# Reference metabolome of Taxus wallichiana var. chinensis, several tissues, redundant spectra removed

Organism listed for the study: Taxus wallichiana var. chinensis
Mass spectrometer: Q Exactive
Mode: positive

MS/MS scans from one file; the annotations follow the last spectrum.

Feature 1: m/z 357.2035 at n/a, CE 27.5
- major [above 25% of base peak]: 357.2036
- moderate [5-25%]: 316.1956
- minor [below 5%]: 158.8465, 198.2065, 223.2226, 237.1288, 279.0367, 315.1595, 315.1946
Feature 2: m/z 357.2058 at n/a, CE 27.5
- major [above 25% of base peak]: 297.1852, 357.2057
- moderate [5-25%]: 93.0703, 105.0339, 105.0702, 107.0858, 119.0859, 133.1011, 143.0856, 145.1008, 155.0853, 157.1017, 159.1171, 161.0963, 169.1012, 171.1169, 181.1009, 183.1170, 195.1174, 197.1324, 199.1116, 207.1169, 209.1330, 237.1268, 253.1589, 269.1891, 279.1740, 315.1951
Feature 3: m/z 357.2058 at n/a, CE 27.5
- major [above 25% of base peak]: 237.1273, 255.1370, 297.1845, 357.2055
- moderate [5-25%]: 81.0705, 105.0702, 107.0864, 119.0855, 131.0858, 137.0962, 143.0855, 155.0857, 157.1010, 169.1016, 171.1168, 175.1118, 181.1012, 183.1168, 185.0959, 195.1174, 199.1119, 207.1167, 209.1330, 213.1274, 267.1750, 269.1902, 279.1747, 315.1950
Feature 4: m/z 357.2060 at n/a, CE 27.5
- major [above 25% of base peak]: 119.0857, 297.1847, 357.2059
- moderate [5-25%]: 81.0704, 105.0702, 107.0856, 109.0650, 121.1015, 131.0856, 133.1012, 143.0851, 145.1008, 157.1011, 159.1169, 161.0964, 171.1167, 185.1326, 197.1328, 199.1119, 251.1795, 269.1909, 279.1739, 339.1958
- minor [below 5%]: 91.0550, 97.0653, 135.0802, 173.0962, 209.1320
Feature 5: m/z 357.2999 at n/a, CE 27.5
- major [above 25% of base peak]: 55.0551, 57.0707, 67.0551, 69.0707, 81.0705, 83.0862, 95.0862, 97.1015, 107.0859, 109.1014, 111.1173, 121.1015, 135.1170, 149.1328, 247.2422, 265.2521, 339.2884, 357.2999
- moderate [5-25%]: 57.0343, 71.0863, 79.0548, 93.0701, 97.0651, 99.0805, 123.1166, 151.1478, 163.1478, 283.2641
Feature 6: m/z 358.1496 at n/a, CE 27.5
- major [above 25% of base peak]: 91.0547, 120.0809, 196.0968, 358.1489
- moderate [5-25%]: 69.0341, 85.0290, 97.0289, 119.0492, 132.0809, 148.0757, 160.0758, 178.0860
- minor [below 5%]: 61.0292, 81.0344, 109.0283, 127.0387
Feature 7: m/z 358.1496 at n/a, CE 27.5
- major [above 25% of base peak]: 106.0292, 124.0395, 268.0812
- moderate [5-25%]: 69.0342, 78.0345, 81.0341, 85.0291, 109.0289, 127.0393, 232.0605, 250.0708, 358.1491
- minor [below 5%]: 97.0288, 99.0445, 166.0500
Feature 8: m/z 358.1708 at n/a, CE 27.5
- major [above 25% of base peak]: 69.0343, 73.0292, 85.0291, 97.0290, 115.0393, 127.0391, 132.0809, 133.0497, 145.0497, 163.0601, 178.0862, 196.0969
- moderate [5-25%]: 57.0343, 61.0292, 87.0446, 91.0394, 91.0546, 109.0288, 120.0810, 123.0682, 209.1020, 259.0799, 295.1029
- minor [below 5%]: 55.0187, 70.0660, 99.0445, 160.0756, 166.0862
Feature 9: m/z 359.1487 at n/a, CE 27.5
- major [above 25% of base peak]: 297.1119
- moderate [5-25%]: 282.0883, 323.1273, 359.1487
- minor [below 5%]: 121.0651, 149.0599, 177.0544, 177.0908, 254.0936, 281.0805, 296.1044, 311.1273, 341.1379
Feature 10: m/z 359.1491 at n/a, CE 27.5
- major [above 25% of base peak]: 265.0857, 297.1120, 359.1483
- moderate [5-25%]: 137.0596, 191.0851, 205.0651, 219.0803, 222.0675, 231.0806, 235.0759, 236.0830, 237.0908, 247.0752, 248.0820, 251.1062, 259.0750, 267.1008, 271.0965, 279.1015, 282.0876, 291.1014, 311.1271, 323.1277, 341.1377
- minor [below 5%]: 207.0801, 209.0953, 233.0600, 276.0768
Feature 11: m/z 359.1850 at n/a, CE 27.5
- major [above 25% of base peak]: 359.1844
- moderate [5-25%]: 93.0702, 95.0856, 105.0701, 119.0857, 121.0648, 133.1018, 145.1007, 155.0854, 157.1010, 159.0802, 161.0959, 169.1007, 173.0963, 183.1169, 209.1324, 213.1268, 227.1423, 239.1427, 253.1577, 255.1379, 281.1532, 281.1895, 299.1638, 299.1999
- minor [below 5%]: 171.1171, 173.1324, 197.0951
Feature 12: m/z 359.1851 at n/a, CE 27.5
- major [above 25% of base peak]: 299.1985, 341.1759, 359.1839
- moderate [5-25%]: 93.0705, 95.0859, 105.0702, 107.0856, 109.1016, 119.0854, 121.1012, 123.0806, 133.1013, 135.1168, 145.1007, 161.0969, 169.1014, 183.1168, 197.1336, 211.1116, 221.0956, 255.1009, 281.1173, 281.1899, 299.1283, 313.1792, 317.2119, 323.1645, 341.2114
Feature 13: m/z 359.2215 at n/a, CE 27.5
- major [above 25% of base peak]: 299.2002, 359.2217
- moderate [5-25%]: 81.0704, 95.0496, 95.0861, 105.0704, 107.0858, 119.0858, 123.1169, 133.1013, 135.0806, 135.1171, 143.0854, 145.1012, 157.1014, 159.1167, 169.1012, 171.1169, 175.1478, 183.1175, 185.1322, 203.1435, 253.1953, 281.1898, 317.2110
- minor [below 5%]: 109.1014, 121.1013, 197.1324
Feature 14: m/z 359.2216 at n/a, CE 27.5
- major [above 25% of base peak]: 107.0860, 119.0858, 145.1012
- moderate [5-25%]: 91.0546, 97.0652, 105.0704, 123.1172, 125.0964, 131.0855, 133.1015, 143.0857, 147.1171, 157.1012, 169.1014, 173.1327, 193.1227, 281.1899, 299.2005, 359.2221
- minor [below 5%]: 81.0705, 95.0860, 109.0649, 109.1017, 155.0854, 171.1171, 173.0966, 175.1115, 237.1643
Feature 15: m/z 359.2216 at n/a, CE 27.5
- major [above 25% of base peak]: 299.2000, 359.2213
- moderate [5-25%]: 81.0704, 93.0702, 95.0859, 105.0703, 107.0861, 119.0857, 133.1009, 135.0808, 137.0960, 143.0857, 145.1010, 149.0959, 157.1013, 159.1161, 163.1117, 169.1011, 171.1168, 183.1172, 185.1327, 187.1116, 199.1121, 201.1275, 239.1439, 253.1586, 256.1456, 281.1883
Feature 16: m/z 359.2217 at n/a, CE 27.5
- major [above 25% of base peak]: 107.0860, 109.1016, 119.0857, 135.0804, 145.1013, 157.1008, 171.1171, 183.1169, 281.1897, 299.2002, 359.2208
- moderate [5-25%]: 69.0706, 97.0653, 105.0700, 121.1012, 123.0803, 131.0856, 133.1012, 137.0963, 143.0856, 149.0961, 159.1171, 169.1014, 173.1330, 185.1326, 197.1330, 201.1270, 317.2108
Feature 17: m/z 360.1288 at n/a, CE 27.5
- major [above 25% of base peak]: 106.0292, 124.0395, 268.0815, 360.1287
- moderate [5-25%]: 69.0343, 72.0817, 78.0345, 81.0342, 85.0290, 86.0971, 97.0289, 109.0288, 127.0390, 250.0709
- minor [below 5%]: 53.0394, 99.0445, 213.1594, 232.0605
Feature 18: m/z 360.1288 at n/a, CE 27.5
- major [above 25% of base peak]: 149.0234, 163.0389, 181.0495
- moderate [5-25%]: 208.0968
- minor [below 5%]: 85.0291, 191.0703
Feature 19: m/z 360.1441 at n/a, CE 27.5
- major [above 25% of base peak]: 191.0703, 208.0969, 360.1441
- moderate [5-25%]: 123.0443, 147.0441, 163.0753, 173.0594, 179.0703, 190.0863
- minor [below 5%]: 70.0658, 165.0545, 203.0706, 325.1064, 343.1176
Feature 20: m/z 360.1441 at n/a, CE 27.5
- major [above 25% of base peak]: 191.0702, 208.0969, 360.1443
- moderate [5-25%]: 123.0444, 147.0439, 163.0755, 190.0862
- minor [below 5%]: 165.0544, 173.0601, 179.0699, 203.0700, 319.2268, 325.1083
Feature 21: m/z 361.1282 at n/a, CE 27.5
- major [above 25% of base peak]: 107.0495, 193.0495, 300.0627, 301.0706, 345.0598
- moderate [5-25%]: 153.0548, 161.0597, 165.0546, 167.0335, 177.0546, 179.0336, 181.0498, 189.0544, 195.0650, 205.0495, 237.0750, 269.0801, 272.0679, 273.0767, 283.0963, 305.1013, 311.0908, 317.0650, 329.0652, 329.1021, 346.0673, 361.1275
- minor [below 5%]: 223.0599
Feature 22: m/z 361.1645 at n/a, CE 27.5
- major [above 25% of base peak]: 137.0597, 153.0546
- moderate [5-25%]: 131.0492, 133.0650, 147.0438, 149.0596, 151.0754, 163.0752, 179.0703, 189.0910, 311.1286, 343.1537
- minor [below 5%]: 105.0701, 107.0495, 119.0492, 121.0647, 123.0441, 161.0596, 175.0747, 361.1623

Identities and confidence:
1 (357.2035): Unknown.
2 (357.2058): Ion formula C22H29O4+; adduct and structure open.
Fragment ions: 357.2057 = C22H29O4+ precursor | 315.1951 = C20H27O3+ | 297.1852 = C20H25O2+ | 279.1740 = C20H23O+ | 253.1589 = C18H21O+ | 237.1268 = C17H17O+ | 209.1330 = C16H17+ | 207.1169 = C16H15+ | 199.1116 = C14H15O+ | 197.1324 = C15H17+ | 195.1174 = C15H15+ | 183.1170 = C14H15+ | 181.1009 = C14H13+ | 171.1169 = C13H15+ | 169.1012 = C13H13+ | 161.0963 = C11H13O+ | 159.1171 = C12H15+ | 157.1017 = C12H13+ | 155.0853 = C12H11+ | 145.1008 = C11H13+ | 143.0856 = C11H11+ | 133.1011 = C10H13+ | 119.0859 = C9H11+ | 107.0858 = C8H11+ | 105.0702 = C8H9+ | 105.0339 = C7H5O+ | 93.0703 = C7H9+
3 (357.2058): Ion formula C22H29O4+; adduct and structure open.
Fragment ions: 357.2055 = C22H29O4+ precursor | 315.1950 = C20H27O3+ | 297.1845 = C20H25O2+ | 279.1747 = C20H23O+ | 269.1902 = C19H25O+ | 267.1750 = C19H23O+ | 237.1273 = C17H17O+ | 213.1274 = C15H17O+ | 209.1330 = C16H17+ | 207.1167 = C16H15+ | 199.1119 = C14H15O+ | 195.1174 = C15H15+ | 185.0959 = C13H13O+ | 183.1168 = C14H15+ | 181.1012 = C14H13+ | 175.1118 = C12H15O+ | 171.1168 = C13H15+ | 169.1016 = C13H13+ | 157.1010 = C12H13+ | 155.0857 = C12H11+ | 143.0855 = C11H11+ | 137.0962 = C9H13O+ | 131.0858 = C10H11+ | 119.0855 = C9H11+ | 107.0864 = C8H11+ | 105.0702 = C8H9+ | 81.0705 = C6H9+
4 (357.2060): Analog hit: Aldosterone | CC12CCC(=O)C=C1CCC1C2C(O)CC2(C=O)C(C(=O)CO)CCC12 | [M+H-H2O]+ | delta +14.0157 | +CH2. 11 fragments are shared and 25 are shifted. That gives C22H29O4+. The scaffold is a hypothesis.
Fragment ions: 357.2059 = C22H29O4+ precursor | 339.1958 = C22H27O3+ | 297.1847 = C20H25O2+ | 279.1739 = C20H23O+ | 269.1909 = C19H25O+ | 251.1795 = C19H23+ | 209.1320 = C16H17+ | 197.1328 = C15H17+ | 173.0962 = C12H13O+ | 171.1167 = C13H15+ | 161.0964 = C11H13O+ | 159.1169 = C12H15+ | 157.1011 = C12H13+ | 145.1008 = C11H13+ | 143.0851 = C11H11+ | 135.0802 = C9H11O+ | 133.1012 = C10H13+ | 131.0856 = C10H11+ | 121.1015 = C9H13+ | 119.0857 = C9H11+ | 109.0650 = C7H9O+ | 107.0856 = C8H11+ | 105.0702 = C8H9+ | 97.0653 = C6H9O+ | 91.0550 = C7H7+ | 81.0704 = C6H9+
5 (357.2999): Lipid MG 18:1 (C21H40O4, [M+H]+), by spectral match.
Fragment ions: 357.2999 = C21H41O4+ precursor | 283.2641 = C18H35O2+ | 265.2521 = C18H33O+ | 247.2422 = C18H31+ | 163.1478 = C12H19+ | 151.1478 = C11H19+ | 149.1328 = C11H17+ | 135.1170 = C10H15+ | 123.1166 = C9H15+ | 121.1015 = C9H13+ | 111.1173 = C8H15+ | 109.1014 = C8H13+ | 107.0859 = C8H11+ | 97.1015 = C7H13+ | 97.0651 = C6H9O+ | 95.0862 = C7H11+ | 93.0701 = C7H9+ | 83.0862 = C6H11+ | 81.0705 = C6H9+ | 79.0548 = C6H7+ | 71.0863 = C5H11+ | 69.0707 = C5H9+ | 67.0551 = C5H7+ | 57.0707 = C4H9+ | 57.0343 = C3H5O+ | 55.0551 = C4H7+
6 (358.1496): Ion C16H24NO8+, likely [M+H]+ of C16H23NO8; structure open.
Fragment ions: 358.1489 = C16H24NO8+ precursor | 196.0968 = C10H14NO3+ | 178.0860 = C10H12NO2+ | 160.0758 = C10H10NO+ | 148.0757 = C9H10NO+ | 132.0809 = C9H10N+ | 120.0809 = C8H10N+ | 119.0492 = C8H7O+ | 109.0283 = C6H5O2+ | 97.0289 = C5H5O2+ | 91.0547 = C7H7+ | 85.0290 = C4H5O2+ | 69.0341 = C4H5O+
7 (358.1496): Ion C16H24NO8+, likely [M+H]+ of C16H23NO8; structure open. Confidence 0.98.
Fragment ions: 358.1491 = C16H24NO8+ precursor | 268.0812 = C12H14NO6+ | 127.0393 = C6H7O3+ | 124.0395 = C6H6NO2+ | 109.0289 = C6H5O2+ | 106.0292 = C6H4NO+ | 99.0445 = C5H7O2+ | 97.0288 = C5H5O2+ | 85.0291 = C4H5O2+ | 81.0341 = C5H5O+ | 78.0345 = C5H4N+ | 69.0342 = C4H5O+
8 (358.1708): Ion formula C13H28NO10+; adduct and structure open. Likely class: Organooxygen compounds.
Fragment ions: 295.1029 = C11H19O9+ | 209.1020 = C8H17O6+ | 196.0969 = C10H14NO3+ | 178.0862 = C10H12NO2+ | 163.0601 = C6H11O5+ | 145.0497 = C6H9O4+ | 133.0497 = C5H9O4+ | 127.0391 = C6H7O3+ | 115.0393 = C5H7O3+ | 109.0288 = C6H5O2+ | 97.0290 = C5H5O2+ | 91.0546 = C7H7+ | 91.0394 = C3H7O3+ | 87.0446 = C4H7O2+ | 85.0291 = C4H5O2+ | 73.0292 = C3H5O2+ | 69.0343 = C4H5O+ | 61.0292 = C2H5O2+ | 57.0343 = C3H5O+
9 (359.1487): Ion C20H23O6+, likely [M+H]+ of C20H22O6; structure open. Likely class: 2-arylbenzofuran flavonoids. Confidence 0.95.
Ranked candidates for C20H22O6 [M+H]+: COc1ccc(-c2cc3cc(CC(O)CO)cc(OC)c3o2)cc1OC (in silico) 0.07 | COc1cc(C=CC=O)ccc1Oc1ccc(CC(O)CO)cc1OC (in silico) 0.03 | something else 0.90
Fragment ions: 359.1487 = C20H23O6+ precursor | 323.1273 = C20H19O4+ | 297.1119 = C18H17O4+ | 282.0883 = C17H14O4+•
10 (359.1491): Ion C20H23O6+, likely [M+H]+ of C20H22O6; structure open.
Ranked candidates for C20H22O6 [M+H]+: COc1cc(C=CCO)cc(-c2cc(C=CCO)cc(OC)c2O)c1O 0.07 | COc1cc(CC2CO2)cc(-c2cc(CC3CO3)cc(OC)c2O)c1O 0.04 | COc1cc(C(O)C2CO2)ccc1-c1cc(C=CCO)cc(OC)c1O 0.03 | something else 0.86
Fragment ions: 359.1483 = C20H23O6+ precursor | 341.1377 = C20H21O5+ | 323.1277 = C20H19O4+ | 311.1271 = C19H19O4+ | 297.1120 = C18H17O4+ | 291.1014 = C19H15O3+ | 279.1015 = C18H15O3+ | 271.0965 = C16H15O4+ | 265.0857 = C17H13O3+ | 259.0750 = C18H11O2+ | 251.1062 = C17H15O2+ | 247.0752 = C17H11O2+ | 237.0908 = C16H13O2+ | 231.0806 = C17H11O+ | 222.0675 = C15H10O2+• | 209.0953 = C15H13O+ | 207.0801 = C15H11O+ | 191.0851 = C15H11+ | 137.0596 = C8H9O2+
11 (359.1850): Ion formula C21H27O5+; adduct and structure open.
Ranked candidates for C21H26O5 [M+H]+: CC(=O)OC1CCC2(C)C(=CC(=O)C3C4CCC(=O)C4(C)CC(=O)C32)C1 0.15 | CC(=O)OC1CC2(C)C(=CC1=O)C(=O)CC1C3CCC(=O)C3(C)CCC12 0.06 | CC(=O)OC1CCC2(C)C(=CC(=O)C3C4CCC(=O)C4(C)CCC32)C1=O 0.04 | something else 0.75
Fragment ions: 359.1844 = C21H27O5+ precursor | 299.1638 = C19H23O3+ | 281.1895 = C20H25O+ | 281.1532 = C19H21O2+ | 255.1379 = C17H19O2+ | 239.1427 = C17H19O+ | 227.1423 = C16H19O+ | 213.1268 = C15H17O+ | 209.1324 = C16H17+ | 183.1169 = C14H15+ | 173.1324 = C13H17+ | 173.0963 = C12H13O+ | 171.1171 = C13H15+ | 169.1007 = C13H13+ | 161.0959 = C11H13O+ | 159.0802 = C11H11O+ | 157.1010 = C12H13+ | 155.0854 = C12H11+ | 145.1007 = C11H13+ | 133.1018 = C10H13+ | 121.0648 = C8H9O+ | 119.0857 = C9H11+ | 105.0701 = C8H9+ | 95.0856 = C7H11+ | 93.0702 = C7H9+
12 (359.1851): Ion formula C21H27O5+; adduct and structure open.
Ranked candidates for C21H26O5 [M+H]+: CC(C)C12CC1C1OC13C1(C)CCC4=C(COC4=O)C1CC1OC13C2O 0.19 | CC(C)C12OC1C1OC13C1(C)CCC4=C(COC4=O)C1CC1OC13C2C 0.11 | CC(C)C12OC1C1CC13C1(C)CCC4=C(COC4=O)C1CC1OC13C2O 0.05 | something else 0.65
Fragment ions: 359.1839 = C21H27O5+ precursor | 341.1759 = C21H25O4+ | 323.1645 = C21H23O3+ | 313.1792 = C20H25O3+ | 299.1283 = C18H19O4+ | 281.1899 = C20H25O+ | 281.1173 = C18H17O3+ | 255.1009 = C16H15O3+ | 211.1116 = C15H15O+ | 197.1336 = C15H17+ | 183.1168 = C14H15+ | 169.1014 = C13H13+ | 161.0969 = C11H13O+ | 145.1007 = C11H13+ | 135.1168 = C10H15+ | 133.1013 = C10H13+ | 123.0806 = C8H11O+ | 121.1012 = C9H13+ | 119.0854 = C9H11+ | 109.1016 = C8H13+ | 107.0856 = C8H11+ | 105.0702 = C8H9+ | 95.0859 = C7H11+ | 93.0705 = C7H9+
13 (359.2215): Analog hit: 5-[5-(acetyloxymethyl)-1,2,4a-trimethyl-7-oxo-3,4,8,8a-tetrahydro-2H-naphthalen-1-yl]-3-methylpentanoic acid | CC(=O)OCC1=CC(=O)CC2C1(C)CCC(C)C2(C)CCC(C)CC(=O)O | [M+H-H2O]+ | delta -2.0157 | -H2. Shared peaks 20, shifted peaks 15. That gives C22H31O4+. The scaffold is a hypothesis.
Fragment ions: 359.2217 = C22H31O4+ precursor | 317.2110 = C20H29O3+ | 299.2002 = C20H27O2+ | 281.1898 = C20H25O+ | 253.1953 = C19H25+ | 203.1435 = C14H19O+ | 197.1324 = C15H17+ | 185.1322 = C14H17+ | 183.1175 = C14H15+ | 175.1478 = C13H19+ | 171.1169 = C13H15+ | 169.1012 = C13H13+ | 159.1167 = C12H15+ | 157.1014 = C12H13+ | 145.1012 = C11H13+ | 143.0854 = C11H11+ | 135.1171 = C10H15+ | 135.0806 = C9H11O+ | 133.1013 = C10H13+ | 123.1169 = C9H15+ | 121.1013 = C9H13+ | 119.0858 = C9H11+ | 109.1014 = C8H13+ | 107.0858 = C8H11+ | 105.0704 = C8H9+ | 95.0861 = C7H11+ | 95.0496 = C6H7O+ | 81.0704 = C6H9+
14 (359.2216): Ion formula C22H31O4+; adduct and structure open. Confidence 1.00.
Fragment ions: 359.2221 = C22H31O4+ precursor | 299.2005 = C20H27O2+ | 281.1899 = C20H25O+ | 193.1227 = C12H17O2+ | 173.1327 = C13H17+ | 169.1014 = C13H13+ | 157.1012 = C12H13+ | 147.1171 = C11H15+ | 145.1012 = C11H13+ | 143.0857 = C11H11+ | 133.1015 = C10H13+ | 131.0855 = C10H11+ | 125.0964 = C8H13O+ | 123.1172 = C9H15+ | 119.0858 = C9H11+ | 107.0860 = C8H11+ | 105.0704 = C8H9+ | 97.0652 = C6H9O+ | 91.0546 = C7H7+
15 (359.2216): Ion formula C22H31O4+; adduct and structure open.
Fragment ions: 359.2213 = C22H31O4+ precursor | 299.2000 = C20H27O2+ | 256.1456 = C17H20O2+• | 253.1586 = C18H21O+ | 239.1439 = C17H19O+ | 201.1275 = C14H17O+ | 199.1121 = C14H15O+ | 187.1116 = C13H15O+ | 185.1327 = C14H17+ | 183.1172 = C14H15+ | 171.1168 = C13H15+ | 169.1011 = C13H13+ | 163.1117 = C11H15O+ | 159.1161 = C12H15+ | 157.1013 = C12H13+ | 149.0959 = C10H13O+ | 145.1010 = C11H13+ | 143.0857 = C11H11+ | 137.0960 = C9H13O+ | 135.0808 = C9H11O+ | 133.1009 = C10H13+ | 119.0857 = C9H11+ | 107.0861 = C8H11+ | 105.0703 = C8H9+ | 95.0859 = C7H11+ | 93.0702 = C7H9+ | 81.0704 = C6H9+
16 (359.2217): Level 3: related to the [M+H-H2O]+ ion of 5-[5-(acetyloxymethyl)-1,2,4a-trimethyl-7-oxo-3,4,8,8a-tetrahydro-2H-naphthalen-1-yl]-3-methylpentanoic acid, CC(=O)OCC1=CC(=O)CC2C1(C)CCC(C)C2(C)CCC(C)CC(=O)O, with -H2 (-2.0157 Da). (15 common, 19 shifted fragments) That gives C22H31O4+. The formula is firmer than the structure.
Fragment ions: 359.2208 = C22H31O4+ precursor | 317.2108 = C20H29O3+ | 299.2002 = C20H27O2+ | 281.1897 = C20H25O+ | 201.1270 = C14H17O+ | 197.1330 = C15H17+ | 185.1326 = C14H17+ | 183.1169 = C14H15+ | 173.1330 = C13H17+ | 171.1171 = C13H15+ | 169.1014 = C13H13+ | 159.1171 = C12H15+ | 157.1008 = C12H13+ | 149.0961 = C10H13O+ | 145.1013 = C11H13+ | 143.0856 = C11H11+ | 135.0804 = C9H11O+ | 133.1012 = C10H13+ | 131.0856 = C10H11+ | 123.0803 = C8H11O+ | 121.1012 = C9H13+ | 119.0857 = C9H11+ | 109.1016 = C8H13+ | 107.0860 = C8H11+ | 105.0700 = C8H9+ | 97.0653 = C6H9O+ | 69.0706 = C5H9+
17 (360.1288): Ion C15H22NO9+, likely [M+H]+ of C15H21NO9; structure open. Confidence 0.98.
Fragment ions: 360.1287 = C15H22NO9+ precursor | 268.0815 = C12H14NO6+ | 250.0709 = C12H12NO5+ | 127.0390 = C6H7O3+ | 124.0395 = C6H6NO2+ | 109.0288 = C6H5O2+ | 106.0292 = C6H4NO+ | 97.0289 = C5H5O2+ | 86.0971 = C5H12N+ | 85.0290 = C4H5O2+ | 81.0342 = C5H5O+ | 78.0345 = C5H4N+ | 72.0817 = C4H10N+ | 69.0343 = C4H5O+
18 (360.1288): Ion formula C15H22NO9+; adduct and structure open.
Fragment ions: 208.0968 = C11H14NO3+ | 181.0495 = C9H9O4+ | 163.0389 = C9H7O3+ | 149.0234 = C8H5O3+
19 (360.1441): Ion C19H22NO6+, likely [M+H]+ of C19H21NO6; structure open. Likely class: Flavonoids.
Ranked candidates for C19H21NO6 [M+H]+: Oc1ccc(C2Oc3cc(O)c(C4CCCN4)c(O)c3CC2O)cc1O (in silico) 0.12 | Oc1ccc(C2Oc3c(c(O)cc(O)c3C3CCCN3)CC2O)cc1O (in silico) 0.03 | something else 0.85
Fragment ions: 360.1441 = C19H22NO6+ precursor | 325.1064 = C19H17O5+ | 208.0969 = C11H14NO3+ | 203.0706 = C12H11O3+ | 191.0703 = C11H11O3+ | 190.0863 = C11H12NO2+ | 179.0703 = C10H11O3+ | 173.0594 = C11H9O2+ | 165.0545 = C9H9O3+ | 163.0753 = C10H11O2+ | 147.0441 = C9H7O2+ | 123.0443 = C7H7O2+
20 (360.1441): Ion C19H22NO6+, likely [M+H]+ of C19H21NO6; structure open.
Ranked candidates for C19H21NO6 [M+H]+: Oc1ccc(C2Oc3cc(O)c(C4CCCN4)c(O)c3CC2O)cc1O (in silico) 0.12 | Oc1ccc(C2Oc3c(c(O)cc(O)c3C3CCCN3)CC2O)cc1O (in silico) 0.03 | something else 0.85
Fragment ions: 360.1443 = C19H22NO6+ precursor | 208.0969 = C11H14NO3+ | 191.0702 = C11H11O3+ | 190.0862 = C11H12NO2+ | 179.0699 = C10H11O3+ | 173.0601 = C11H9O2+ | 165.0544 = C9H9O3+ | 163.0755 = C10H11O2+ | 147.0439 = C9H7O2+ | 123.0444 = C7H7O2+
21 (361.1282): Ion C19H21O7+, likely [M+H]+ of C19H20O7; structure open.
Fragment ions: 361.1275 = C19H21O7+ precursor | 329.1021 = C18H17O6+ | 317.0650 = C16H13O7+ | 311.0908 = C18H15O5+ | 305.1013 = C16H17O6+ | 301.0706 = C16H13O6+ | 300.0627 = C16H12O6+• | 283.0963 = C17H15O4+ | 273.0767 = C15H13O5+ | 272.0679 = C15H12O5+• | 269.0801 = C16H13O4+ | 223.0599 = C11H11O5+ | 205.0495 = C11H9O4+ | 195.0650 = C10H11O4+ | 193.0495 = C10H9O4+ | 189.0544 = C11H9O3+ | 181.0498 = C9H9O4+ | 179.0336 = C9H7O4+ | 177.0546 = C10H9O3+ | 167.0335 = C8H7O4+ | 165.0546 = C9H9O3+ | 161.0597 = C10H9O2+ | 153.0548 = C8H9O3+ | 107.0495 = C7H7O+
22 (361.1645): Level 3: related to the [M+H-H2O]+ ion of Secoisolariciresinol, COc1cc(CC(CO)C(CO)Cc2ccc(O)c(OC)c2)ccc1O, with +O (+15.9949 Da). (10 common, 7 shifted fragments) That gives C20H25O6+. The formula is firmer than the structure.
Fragment ions: 361.1623 = C20H25O6+ precursor | 343.1537 = C20H23O5+ | 311.1286 = C19H19O4+ | 189.0910 = C12H13O2+ | 179.0703 = C10H11O3+ | 175.0747 = C11H11O2+ | 163.0752 = C10H11O2+ | 161.0596 = C10H9O2+ | 153.0546 = C8H9O3+ | 151.0754 = C9H11O2+ | 149.0596 = C9H9O2+ | 147.0438 = C9H7O2+ | 137.0597 = C8H9O2+ | 133.0650 = C9H9O+ | 131.0492 = C9H7O+ | 123.0441 = C7H7O2+ | 121.0647 = C8H9O+ | 119.0492 = C8H7O+ | 107.0495 = C7H7O+ | 105.0701 = C8H9+
